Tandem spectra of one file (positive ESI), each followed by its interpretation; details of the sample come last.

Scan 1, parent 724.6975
57.0695 53 [C4H9+];
71.0854 58 [C5H11+];
81.0695 41 [C6H9+];
83.0850 51 [C6H11+];
85.1013 58 [C6H13+];
95.0854 66 [C7H11+];
97.1015 42 [C7H13+];
109.1010 140 [C8H13+];
125.1317 46 [C9H17+];
135.1167 126 [C10H15+];
147.1167 174 [C11H15+];
149.1322 96 [C11H17+];
161.1325 154 [C12H17+];
175.1472 57 [C13H19+];
189.1648 55;
203.1801 42 [C15H23+];
243.2098 67 [C18H27+];
247.2434 47;
369.3510 1000 [C27H45+];
370.3552 285;
371.3576 48;
685.4311 51
Identity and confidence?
cholesteryl ester; CE 22:1; C49H86O2; [M+NH4]+. tR 708 s.

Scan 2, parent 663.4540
57.0694 174;
108.0245 39;
242.1399 33;
327.0768 73 [C18H16O4P+];
383.1429 113;
384.1461 41;
439.2027 279 [C26H32O4P+];
440.2049 101;
495.2672 1000 [C30H40O4P+];
496.2690 373;
497.2687 76;
551.3261 560 [C34H48O4P+];
552.3306 330;
607.3905 328 [C38H56O4P+ (C4H8 lost)];
608.3594 36;
608.3950 177
Identity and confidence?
C42H63O4P, seen as [M+H]+. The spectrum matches Tris(2,4-di-tert-butylphenyl)phosphate, CC(C)(C)c1ccc(OP(=O)(Oc2ccc(C(C)(C)C)cc2C(C)(C)C)Oc2ccc(C(C)(C)C)cc2C(C)(C)C)c(C(C)(C)C)c1 (MSI level 2). tR 741 s.

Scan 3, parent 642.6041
341.3049 420 [C21H41O3+];
342.3090 101;
607.5660 1000 [C39H75O4+ (H2O + NH3 lost)];
608.5693 559;
609.5721 145
Which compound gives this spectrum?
DG 18:0_18:0, C39H76O5, [M+NH4]+; diacylglycerol by its class-specific fragments. tR 489 s.

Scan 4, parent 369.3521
55.0539 266 [C4H7+];
57.0694 406 [C4H9+];
67.0538 424 [C5H7+];
69.0699 485 [C5H9+];
71.0854 292 [C5H11+];
81.0696 812 [C6H9+];
83.0851 390 [C6H11+];
91.0539 185 [C7H7+];
93.0697 409 [C7H9+];
95.0852 888 [C7H11+];
97.1016 301 [C7H13+];
105.0699 404 [C8H9+];
107.0853 384 [C8H11+];
109.1012 688 [C8H13+];
119.0858 314 [C9H11+];
121.1014 221 [C9H13+];
123.1163 303 [C9H15+];
133.1006 299 [C10H13+];
135.1166 564 [C10H15+];
147.1169 1000 [C11H15+];
149.1324 253 [C11H17+];
161.1326 491 [C12H17+]
Annotation?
The ion is C27H45+. Class: Steroids and steroid derivatives. Estimated probability 1.00. tR 705 s.

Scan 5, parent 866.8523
57.0331 341 [C3H5O+];
57.0694 481 [C4H9+];
58.0691 73;
71.0850 426 [C5H11+];
80.9477 74;
85.1009 436 [C6H13+];
86.1074 84;
97.1016 97 [C7H13+];
99.1174 100 [C7H15+];
509.4911 416 [C33H65O3+];
510.4941 90;
537.5221 1000 [C35H69O3+];
538.5263 490;
565.5538 169 [C37H73O3+];
566.5558 149;
579.5314 134;
593.5858 645 [C39H77O3+];
594.5895 289;
607.5629 292;
608.5737 131;
609.5749 82;
621.6198 105 [C41H81O3+]
Best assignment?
Likely formula C55H108O5 ([M+NH4]+, ion C55H112NO5+). Class: Glycerolipids. Estimated probability 0.95. tR 719 s.

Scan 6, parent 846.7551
57.0692 94 [C4H9+];
69.0701 82 [C5H9+];
71.0858 54 [C5H11+];
81.0701 91 [C6H9+];
95.0854 96 [C7H11+];
109.1005 69 [C8H13+];
135.1165 65 [C10H15+];
237.2210 65 [C16H29O+];
263.2361 105 [C18H31O+];
264.2408 55;
547.4734 277 [C35H63O4+];
548.4754 124;
549.4865 754 [C35H65O4+];
550.4907 372;
551.4914 92;
573.4870 629 [C37H65O4+];
574.4913 338;
575.5026 1000 [C37H67O4+];
576.5055 392;
577.5087 94;
601.5169 114 [C39H69O4+];
602.5217 72
Annotation?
Lipid: TG 50:3 (C53H96O6, [M+NH4]+). tR 604 s.

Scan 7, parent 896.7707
95.0852 21 [C7H11+];
109.1010 22 [C8H13+];
123.1135 11;
149.1339 14;
151.1105 10;
599.5020 323 [C39H67O4+];
600.5065 190;
601.5123 30;
602.5224 20;
879.7432 73 [C57H99O6+ (NH3 lost)];
880.7438 63;
881.7465 15;
896.7706 1000 [C57H102NO6+ (precursor)]
Best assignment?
[M+NH4]+ of TG 54:6, C57H98O6 (rule-based lipid annotation). tR 583 s.

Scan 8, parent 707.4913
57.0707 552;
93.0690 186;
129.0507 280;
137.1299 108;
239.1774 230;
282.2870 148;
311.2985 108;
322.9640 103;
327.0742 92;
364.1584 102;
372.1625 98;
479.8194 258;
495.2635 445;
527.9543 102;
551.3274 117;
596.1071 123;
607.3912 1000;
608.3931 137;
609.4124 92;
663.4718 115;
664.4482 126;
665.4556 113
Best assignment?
No annotation. tR 713 s.

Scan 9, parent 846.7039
55.0535 54 [C4H7+];
60.0438 208 [C2H6NO+];
73.0646 61 [C4H9O+];
83.0847 89 [C6H11+];
173.1132 73;
186.0586 114;
282.2803 271;
283.2812 77;
300.2904 70 [C18H38NO2+];
310.3093 169 [C20H40NO+];
328.3228 81;
648.6338 90;
649.6302 145 [C46H81O+];
650.6306 53;
661.6138 385;
662.6152 264;
666.6392 1000 [C42H84NO4+];
667.6425 484;
668.6448 81;
684.6494 454 [C42H86NO5+];
685.6553 288;
686.6526 74
Identity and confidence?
Likely formula C48H95NO10 ([M+H]+, ion C48H96NO10+). Class: Sphingolipids. Estimated probability 0.93. tR 435 s.

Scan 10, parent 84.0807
58.0644 359 [C3H8N+ (C2H2 lost)];
68.0492 1000 [C4H6N+ (CH4 lost)];
69.0068 255;
69.0445 204;
70.0637 517;
84.0788 764
Annotation?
The ion is C5H10N+. Estimated probability 0.96. tR 805 s.

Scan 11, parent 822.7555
57.0692 21 [C4H9+];
311.2560 24;
523.4719 80 [C33H63O4+];
524.4728 59;
549.4880 509 [C35H65O4+];
550.4904 206;
551.5004 229;
552.5053 74;
577.5186 102 [C37H69O4+];
578.5236 69;
716.7603 17;
822.7532 1000 [C51H100NO6+ (precursor)]
What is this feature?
Lipid: TG 48:1 (C51H96O6, [M+NH4]+). tR 631 s.

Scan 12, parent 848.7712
263.2374 13 [C18H31O+];
549.4875 179 [C35H65O4+];
550.4908 66;
551.5015 59 [C35H67O4+];
552.5071 29;
575.5034 282 [C37H67O4+];
576.5068 128;
577.5189 174 [C37H69O4+];
578.5219 72;
579.5283 10;
603.5341 13 [C39H71O4+];
831.7416 9;
848.7707 1000 [C53H102NO6+ (precursor)]
Annotation?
triacylglycerol; TG 50:2; C53H98O6; [M+NH4]+. tR 627 s.

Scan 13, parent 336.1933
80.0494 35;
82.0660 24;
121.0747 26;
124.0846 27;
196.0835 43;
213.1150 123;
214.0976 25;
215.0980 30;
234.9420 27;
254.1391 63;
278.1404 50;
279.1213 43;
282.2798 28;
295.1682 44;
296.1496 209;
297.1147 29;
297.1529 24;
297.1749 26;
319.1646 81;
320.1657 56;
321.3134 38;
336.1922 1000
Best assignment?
No confident match or formula. tR 525 s.

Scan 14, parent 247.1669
56.0489 132 [C3H6N+];
57.0445 62 [C2H5N2+];
59.0601 69 [C2H7N2+];
66.0330 74 [C4H4N+];
73.0281 56;
83.0605 132 [C4H7N2+];
96.0813 64 [C6H10N+];
101.0374 60;
107.0589 144;
124.0865 1000 [C6H10N3+];
125.0708 80;
125.0876 107;
125.1045 76;
130.0258 57;
145.0726 84;
146.0642 63;
148.0859 283 [C8H10N3+ (C4H9N3 lost)];
151.0719 80;
165.1107 68;
166.0940 82;
216.1384 57;
230.1394 63 [C12H16N5+ (NH3 lost)]
Best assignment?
The ion is C12H19N6+. Estimated probability 0.99. tR 747 s.

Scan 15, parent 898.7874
67.0537 44 [C5H7+];
69.0702 42 [C5H9+];
81.0697 40 [C6H9+];
83.0855 48 [C6H11+];
95.0857 84 [C7H11+];
121.1012 36;
149.1314 32;
245.2248 40;
263.2359 99 [C18H31O+];
265.2510 48;
337.2734 34;
339.2906 42;
599.5027 549 [C39H67O4+];
600.5075 266;
601.5193 1000 [C39H69O4+];
602.5216 397;
603.5265 116;
881.7590 43 [C57H101O6+ (NH3 lost)];
882.7573 31
What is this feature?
[M+NH4]+ of TG 54:5, C57H100O6 (rule-based lipid annotation). tR 610 s.

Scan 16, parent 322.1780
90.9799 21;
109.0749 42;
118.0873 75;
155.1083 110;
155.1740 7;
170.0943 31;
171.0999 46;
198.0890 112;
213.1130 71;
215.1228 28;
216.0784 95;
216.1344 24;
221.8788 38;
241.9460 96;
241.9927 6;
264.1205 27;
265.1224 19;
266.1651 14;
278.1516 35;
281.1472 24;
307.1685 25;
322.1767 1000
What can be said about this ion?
No confident match or formula. tR 783 s.

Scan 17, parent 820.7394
57.0700 113 [C4H9+];
71.0854 139 [C5H11+];
81.0703 80 [C6H9+];
83.0843 72;
95.0859 100 [C7H11+];
97.1013 97 [C7H13+];
109.1012 69 [C8H13+];
123.1156 47;
237.2195 70;
239.2355 43;
521.4561 203 [C33H61O4+];
522.4578 85;
523.4707 297 [C33H63O4+];
524.4744 127;
547.4726 794 [C35H63O4+];
548.4745 437;
549.4859 1000 [C35H65O4+];
550.4904 410;
551.4915 95;
575.5031 584 [C37H67O4+];
576.5051 179;
577.5151 65
Best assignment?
triacylglycerol; TG 48:2; C51H94O6; [M+NH4]+. Only the total of carbons and double bonds is known. tR 602 s.

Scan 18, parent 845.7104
184.0727 618 [C5H15NO4P+];
185.0769 44;
186.0764 22;
661.6129 25 [C43H81O4+];
662.6175 45;
845.7080 1000 [C48H98N2O7P+ (precursor)]
Annotation?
The ion is C48H98N2O7P+. Estimated probability 0.98. tR 452 s.

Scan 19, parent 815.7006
184.0732 723 [C5H15NO4P+];
185.0761 40;
815.6995 1000 [C47H96N2O6P+ (precursor)]
Which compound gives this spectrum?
Likely formula C47H95N2O6P ([M+H]+, ion C47H96N2O6P+). Class: Sphingolipids. Estimated probability 0.95. tR 443 s.

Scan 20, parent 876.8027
71.0857 37;
83.0853 37;
95.0853 37;
109.1014 34;
265.2526 72 [C18H33O+];
575.5031 44 [C37H67O4+];
577.5193 1000 [C37H69O4+];
578.5221 471;
579.5258 104;
603.5352 514 [C39H71O4+];
604.5383 289;
605.5439 73
Best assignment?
Lipid: TG 52:2 (C55H102O6, [M+NH4]+). tR 651 s.

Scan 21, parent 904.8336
69.0445 9;
81.0703 21 [C6H9+];
125.1313 9;
313.2730 11 [C19H37O3+];
486.9127 8;
576.5068 10;
577.5218 12;
603.5321 148 [C39H71O4+];
604.5368 54;
605.5504 260 [C39H73O4+];
606.5521 88;
607.5608 44;
608.5686 16;
631.5675 25 [C41H75O4+];
632.5652 9;
633.5856 9;
887.7997 15;
904.8313 1000 [C57H110NO6+ (precursor)]
Best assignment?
Lipid: TG 54:2 (C57H106O6, [M+NH4]+). tR 677 s.

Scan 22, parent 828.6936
60.0440 57 [C2H6NO+];
184.0737 136 [C9H12O4+•];
252.2675 205 [C17H34N+];
264.2689 1000 [C18H34N+];
265.2719 214;
266.2819 38;
282.2781 108 [C18H36NO+];
283.2819 30;
384.3840 70 [C24H50NO2+];
618.6179 144 [C41H80NO2+];
619.6194 96 [C45H79+];
630.6177 698 [C42H80NO2+];
631.6221 323;
632.6312 153 [C42H82NO2+];
633.6345 71;
648.6287 347 [C42H82NO3+];
649.6337 183;
650.6368 34;
810.6810 146 [C48H92NO8+ (H2O lost)];
811.6852 115;
812.6914 39
What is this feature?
Likely formula C48H93NO9 ([M+H]+, ion C48H94NO9+). Class: Sphingolipids. Estimated probability 0.99. tR 450 s.
Ranked candidates for C48H93NO9 [M+H]+: 7% CCCCCCCCCCCCCC=CC(O)C(COC1OC(CO)C(O)C(O)C1O)NC(=O)OCCCCCCCCCCCCCCCCCCCCCCC; 93% something else

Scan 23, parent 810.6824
60.0432 89;
67.0538 83 [C5H7+];
95.0834 72;
149.1340 70;
151.0968 167 [C6H15O4+];
184.0717 271;
247.2424 105 [C18H31+];
252.2680 73 [C17H34N+];
253.2737 132;
264.2685 1000 [C18H34N+];
265.2713 257;
282.2767 173;
385.3872 92;
444.3361 83;
618.6108 80;
630.6165 997 [C42H80NO2+];
631.6191 305;
632.6321 161 [C42H82NO2+];
633.6420 124;
648.6174 107 [C46H80O+•];
649.6284 79 [C46H81O+];
810.6769 170 [C48H92NO8+ (precursor)]
What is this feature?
Lipid: HexCer 18:1;O2/24:1 (C48H91NO8, [M+H]+). Double-bond positions are not determined. tR 453 s.

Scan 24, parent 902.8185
81.0693 31;
95.0855 40 [C7H11+];
265.2524 59 [C18H33O+];
339.2906 34;
601.5181 134 [C39H69O4+];
602.5215 65;
603.5347 1000 [C39H71O4+];
604.5378 476;
605.5462 235;
606.5519 86
Which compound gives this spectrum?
Level 3: TG 54:3 | C57H104O6 | [M+NH4]+. tR 654 s.

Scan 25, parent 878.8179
67.0544 50 [C5H7+];
69.0702 47 [C5H9+];
71.0855 154 [C5H11+];
83.0851 70 [C6H11+];
85.1006 56 [C6H13+];
95.0848 88 [C7H11+];
97.1005 58 [C7H13+];
109.1008 57 [C8H13+];
111.1165 53 [C8H15+];
239.2365 56 [C16H31O+];
265.2534 48 [C18H33O+];
267.2697 65;
551.5013 55 [C35H67O4+];
552.5044 44;
577.5191 1000 [C37H69O4+];
578.5217 487;
579.5332 889 [C37H71O4+];
580.5365 345;
581.5372 55;
605.5507 977 [C39H73O4+];
606.5515 449;
607.5554 98
Best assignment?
triacylglycerol; TG 52:1; C55H104O6; [M+NH4]+. tR 674 s.

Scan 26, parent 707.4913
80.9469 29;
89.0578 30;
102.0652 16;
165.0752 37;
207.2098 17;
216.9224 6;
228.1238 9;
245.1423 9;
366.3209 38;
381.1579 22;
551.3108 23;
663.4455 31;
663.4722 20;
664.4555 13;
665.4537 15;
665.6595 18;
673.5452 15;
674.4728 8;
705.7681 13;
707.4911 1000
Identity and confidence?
No confident match or formula. tR 713 s.

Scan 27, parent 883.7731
57.0699 91 [C4H9+];
95.0861 62 [C7H11+];
99.0793 95;
113.1301 88;
151.1473 148 [C11H19+];
226.9556 101;
360.8463 57;
401.8242 49;
476.8338 104;
557.4896 94 [C35H66NaO3+];
565.5665 115;
567.8572 97;
579.5291 119;
580.5670 57;
585.5306 53;
589.5537 71;
601.5154 158 [C37H70NaO4+];
602.7089 77;
629.5504 424 [C41H73O4+];
630.5512 48;
635.1942 188;
883.7692 1000 [C55H104NaO6+ (precursor)]
Annotation?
Tentative composition C55H104NaO6+. tR 680 s.

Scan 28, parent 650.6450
60.0440 53 [C2H6NO+];
137.1315 33;
252.2685 151 [C17H34N+];
264.2688 1000 [C18H34N+];
265.2720 282;
282.2794 109 [C18H36NO+];
283.2812 76;
369.3775 30
What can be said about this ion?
Head-group and chain ions give ceramide: Cer 18:1;O2/24:0, C42H83NO3, [M+H]+. tR 499 s.

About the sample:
Sample origin: Mus musculus
Sample metadata: material: gastric antrum isolated glands; method: lipidomics CSH positive MS/MS
Study: Metabolomics Workbench ST000354 - GNPS - Metabolite comparison of mouse gastric tissue and glands
